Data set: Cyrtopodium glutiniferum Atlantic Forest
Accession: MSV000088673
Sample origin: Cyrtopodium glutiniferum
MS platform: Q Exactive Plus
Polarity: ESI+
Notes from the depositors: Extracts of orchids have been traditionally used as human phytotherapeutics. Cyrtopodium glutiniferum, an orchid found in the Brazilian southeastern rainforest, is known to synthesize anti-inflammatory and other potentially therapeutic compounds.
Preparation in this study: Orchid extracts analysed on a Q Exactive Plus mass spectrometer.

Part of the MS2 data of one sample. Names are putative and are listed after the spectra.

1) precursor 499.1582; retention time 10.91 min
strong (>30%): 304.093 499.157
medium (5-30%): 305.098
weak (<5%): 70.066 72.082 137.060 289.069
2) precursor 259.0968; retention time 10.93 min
strong (>30%): 155.107 170.097 181.066 [C13H9O+] 209.060 [C14H9O2+] 216.102 227.071 [C14H11O3+]
medium (5-30%): 60.045 67.055 [C5H7+] 69.071 [C5H9+] 80.050 81.034 [C5H5O+] 91.055 [C7H7+] 93.071 [C7H9+] 95.086 [C7H11+] 103.055 [C8H7+] 106.051 107.049 [C7H7O+] 108.045 109.102 125.071 137.096 153.071 [C12H9+] 199.076 [C13H11O2+] 210.064 228.074 232.110 241.087 [C15H13O3+] 241.159
3) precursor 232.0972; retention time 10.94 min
strong (>30%): 91.055 [C7H7+] 186.092 [C12H12NO+]
medium (5-30%): 158.097 [C11H12N+] 187.096 215.082 232.095 [C13H14NO3+ (precursor)]
weak (<5%): 72.082
4) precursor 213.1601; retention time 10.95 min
strong (>30%): 88.076 [C4H10NO+] 213.161 [C11H21N2O2+ (precursor)]
medium (5-30%): 70.066 [C4H8N+] 81.071 [C6H9+] 83.086 [C6H11+] 89.080 93.071 [C7H9+] 95.086 [C7H11+] 107.050 [C7H7O+] 114.055 [C5H8NO2+] 131.082 [C5H11N2O2+] 135.117 [C10H15+] 167.071
weak (<5%): 67.055 [C5H7+] 85.066 [C5H9O+] 177.128
5) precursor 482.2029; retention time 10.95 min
strong (>30%): 107.049 [C7H7O+] 152.071 [C8H10NO2+] 209.082 [C11H13O4+] 211.076 [C14H11O2+] 271.098 [C16H15O4+] 303.123 [C17H19O5+]
medium (5-30%): 70.066 85.029 [C4H5O2+] 107.086 [C8H11+] 110.072 121.065 [C8H9O+] 134.060 137.060 [C8H9O2+] 149.060 [C9H9O2+] 177.055 [C10H9O3+] 181.086 [C10H13O3+] 239.070 243.102 [C15H15O3+] 272.102 304.126
weak (<5%): 91.055 [C7H7+] 147.118 [C11H15+] 167.071 [C9H11O3+] 191.070 [C11H11O3+] 203.179 240.076 403.887 427.858
6) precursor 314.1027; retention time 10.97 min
strong (>30%): 131.050 [C9H7O+] 148.076 [C9H10NO+] 167.034 [C8H7O4+]
medium (5-30%): 103.055 [C8H7+] 121.029 [C7H5O2+] 132.053
weak (<5%): 168.038
7) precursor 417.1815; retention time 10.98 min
strong (>30%): 107.050 [C7H7O+] 130.066 [C9H8N+] 188.071 [C11H10NO2+] 294.113 [C18H16NO3+] 311.140 [C18H19N2O3+]
medium (5-30%): 108.053 131.069 144.081 [C10H10N+] 146.060 [C9H8NO+] 189.075 205.098 [C11H13N2O2+] 234.092 [C16H12NO+] 295.116 312.143 417.184 [C25H25N2O4+ (precursor)]
weak (<5%): 206.100 236.107
8) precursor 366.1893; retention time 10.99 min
strong (>30%): 366.190 [C17H29NNaO6+ (precursor)]
medium (5-30%): 107.050 [C7H7O+] 141.128 [C9H17O+] 261.146 348.181 [C17H27NNaO5+]
weak (<5%): 57.037 59.982 79.055 [C6H7+] 81.071 [C6H9+] 95.936 97.066 [C6H9O+] 99.045 [C5H7O2+] 105.071 [C8H9+] 128.032 [C3H7NNaO3+] 137.059 138.055 [C7H8NO2+] 144.066 [C6H10NO3+] 159.138 [C9H19O2+] 168.081 [C12H10N+] 183.092 229.098 279.158 [C14H24NaO4+] 290.964 304.187 322.369 335.095 335.137
9) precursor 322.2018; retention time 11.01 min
strong (>30%): 150.092 [C9H12NO+] 164.071 [C9H10NO2+] 182.082 [C9H12NO3+] 304.191 322.202 [C18H28NO4+ (precursor)]
medium (5-30%): 67.055 [C5H7+] 70.066 [C4H8N+] 91.055 [C7H7+] 93.071 [C7H9+] 105.070 [C8H9+] 107.050 [C7H7O+] 109.102 [C8H13+] 116.071 [C5H10NO2+] 121.089 [C8H11N+•] 124.076 [C7H10NO+] 136.076 [C8H10NO+] 137.060 [C8H9O2+] 151.095 161.060 [C10H9O2+] 199.075 231.081 258.186 [C17H24NO+] 263.107 276.079 276.123 286.181 291.102 305.196
10) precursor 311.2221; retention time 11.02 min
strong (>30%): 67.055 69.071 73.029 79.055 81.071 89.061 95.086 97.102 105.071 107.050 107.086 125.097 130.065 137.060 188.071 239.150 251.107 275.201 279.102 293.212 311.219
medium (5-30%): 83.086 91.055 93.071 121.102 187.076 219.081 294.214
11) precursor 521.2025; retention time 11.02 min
strong (>30%): 137.060 [C8H9O2+] 181.050 [C9H9O4+] 503.193 [C26H31O10+] 521.200 [C26H33O11+ (precursor)]
medium (5-30%): 85.029 [C4H5O2+] 103.040 [C4H7O3+] 131.050 [C9H7O+] 149.060 [C9H9O2+] 163.075 [C10H11O2+] 167.071 [C9H11O3+] 175.076 [C11H11O2+] 177.055 [C10H9O3+] 182.053 189.092 [C12H13O2+] 217.086 [C13H13O3+] 339.124 [C20H19O5+] 365.139 369.135 [C21H21O6+] 371.150 [C21H23O6+] 372.153 485.181 504.194
weak (<5%): 73.029 [C3H5O2+] 138.063 255.162
12) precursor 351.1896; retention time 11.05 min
strong (>30%): 351.189 [C16H28N2NaO5+ (precursor)]
medium (5-30%): 151.048 [C5H8N2NaO2+] 152.032 [C5H7NNaO3+] 169.059 [C5H10N2NaO3+] 189.055 [C11H9O3+] 190.058 204.136 [C11H19NNaO+] 223.132 [C11H20NaO3+] 334.164 [C16H25NNaO5+]
weak (<5%): 60.045 [C2H6NO+] 69.034 [C4H5O+] 85.029 [C4H5O2+] 95.086 [C7H11+] 97.065 [C6H9O+] 107.050 [C7H7O+] 123.053 [C4H8N2NaO+] 124.037 [C4H7NNaO2+] 127.040 [C6H7O3+] 161.061 [C10H9O2+] 205.139 218.130 224.135 229.107 [C11H17O5+] 247.117 306.168 319.097 320.102 334.202

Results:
1 (499.1582): No confident match or formula.
2 (259.0968): Composition C15H15O4+; not identified further.
Structure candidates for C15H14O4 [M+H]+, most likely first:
  COc1cc(C=Cc2ccc(O)c(O)c2)ccc1O, p=11%
  not listed, p=89%
3 (232.0972): Ion C13H14NO3+, likely [M+H]+ of C13H13NO3; structure open.
4 (213.1601): Ion C11H21N2O2+, likely [M+H]+ of C11H20N2O2; structure open.
Structure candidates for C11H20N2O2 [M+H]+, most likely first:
  N-cyclohexylmorpholine-4-carboxamide, O=C(NC1CCCCC1)N1CCOCC1, p=15%
  not listed, p=85%
5 (482.2029): Composition C23H32NO10+; not identified further.
6 (314.1027): Ion C17H16NO5+, likely [M+H]+ of C17H15NO5; structure open.
7 (417.1815): Ion C25H25N2O4+, likely [M+H]+ of C25H24N2O4; structure open.
8 (366.1893): Ion C17H29NNaO6+, likely [M+Na]+ of C17H29NO6; structure open.
9 (322.2018): Composition C18H28NO4+; not identified further.
10 (311.2221): Unassigned.
11 (521.2025): Ion C26H33O11+, likely [M+H]+ of C26H32O11; structure open.
12 (351.1896): Ion C16H28N2NaO5+, likely [M+Na]+ of C16H28N2O5; structure open. Likely class: Carboxylic acids and derivatives.
